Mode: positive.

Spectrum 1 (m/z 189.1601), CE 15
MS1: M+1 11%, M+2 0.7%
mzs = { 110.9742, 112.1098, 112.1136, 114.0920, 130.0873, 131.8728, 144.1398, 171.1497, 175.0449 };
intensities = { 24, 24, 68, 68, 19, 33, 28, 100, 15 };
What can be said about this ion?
Ion formula C9H21N2O2+; adduct and structure open. It comes off at 0.7 min.
Annotated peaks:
112.1136 C7H14N+
114.0920 C6H12NO+
130.0873 C6H12NO2+
144.1398 C8H18NO+
171.1497 C9H19N2O+

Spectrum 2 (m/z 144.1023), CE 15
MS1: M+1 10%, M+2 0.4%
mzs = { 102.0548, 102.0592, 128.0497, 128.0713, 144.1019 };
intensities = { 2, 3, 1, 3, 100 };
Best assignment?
Ion formula C7H14NO2+; adduct and structure open. It comes off at 1.1 min.
Annotated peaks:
102.0548 C4H8NO2+
128.0713 C6H10NO2+
144.1019 C7H14NO2+ (precursor)

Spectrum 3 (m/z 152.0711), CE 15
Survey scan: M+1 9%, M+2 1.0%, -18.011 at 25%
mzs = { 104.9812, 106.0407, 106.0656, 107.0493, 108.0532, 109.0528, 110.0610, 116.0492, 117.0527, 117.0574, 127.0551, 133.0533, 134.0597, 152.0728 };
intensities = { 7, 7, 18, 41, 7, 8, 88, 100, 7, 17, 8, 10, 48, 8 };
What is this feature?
Ion formula C8H10NO2+; adduct and structure open. It comes off at 3.2 min.
Annotated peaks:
106.0656 C7H8N+
107.0493 C7H7O+
110.0610 C6H8NO+
116.0492 C8H6N+
134.0597 C8H8NO+

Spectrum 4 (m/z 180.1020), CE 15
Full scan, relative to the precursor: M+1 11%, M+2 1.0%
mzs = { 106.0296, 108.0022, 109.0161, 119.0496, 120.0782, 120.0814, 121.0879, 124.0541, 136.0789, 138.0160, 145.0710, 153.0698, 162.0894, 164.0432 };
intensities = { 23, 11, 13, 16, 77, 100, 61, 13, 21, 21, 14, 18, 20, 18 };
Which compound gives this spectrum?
Ion formula C10H14NO2+; adduct and structure open. It comes off at 5.1 min.
Annotated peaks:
106.0296 C6H4NO+
119.0496 C8H7O+
120.0814 C8H10N+

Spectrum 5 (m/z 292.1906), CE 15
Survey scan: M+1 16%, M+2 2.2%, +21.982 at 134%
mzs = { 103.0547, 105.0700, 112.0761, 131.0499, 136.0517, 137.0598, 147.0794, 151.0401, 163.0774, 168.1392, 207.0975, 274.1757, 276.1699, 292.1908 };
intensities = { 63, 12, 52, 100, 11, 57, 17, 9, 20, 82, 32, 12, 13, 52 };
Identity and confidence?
Likely formula C17H25NO3 ([M+H]+, ion C17H26NO3+). It comes off at 7.1 min.
Chance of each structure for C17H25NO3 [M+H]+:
COc1cc(CCCCC(=O)N2CCCCC2)ccc1O (in silico), p=0.16
not listed, p=0.84
Annotated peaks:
103.0547 C8H7+
105.0700 C8H9+
112.0761 C6H10NO+
131.0499 C9H7O+
137.0598 C8H9O2+
147.0794 C10H11O+
151.0401 C8H7O3+
168.1392 C10H18NO+
292.1908 C17H26NO3+ (precursor)

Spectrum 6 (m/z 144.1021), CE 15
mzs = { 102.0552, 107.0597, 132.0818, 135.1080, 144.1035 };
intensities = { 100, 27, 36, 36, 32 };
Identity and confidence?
Ion formula C7H14NO2+; adduct and structure open. It comes off at 10.7 min.
Annotated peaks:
102.0552 C4H8NO2+
144.1035 C7H14NO2+ (precursor)

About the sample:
Instrument: Waters SYNAPT G2-S
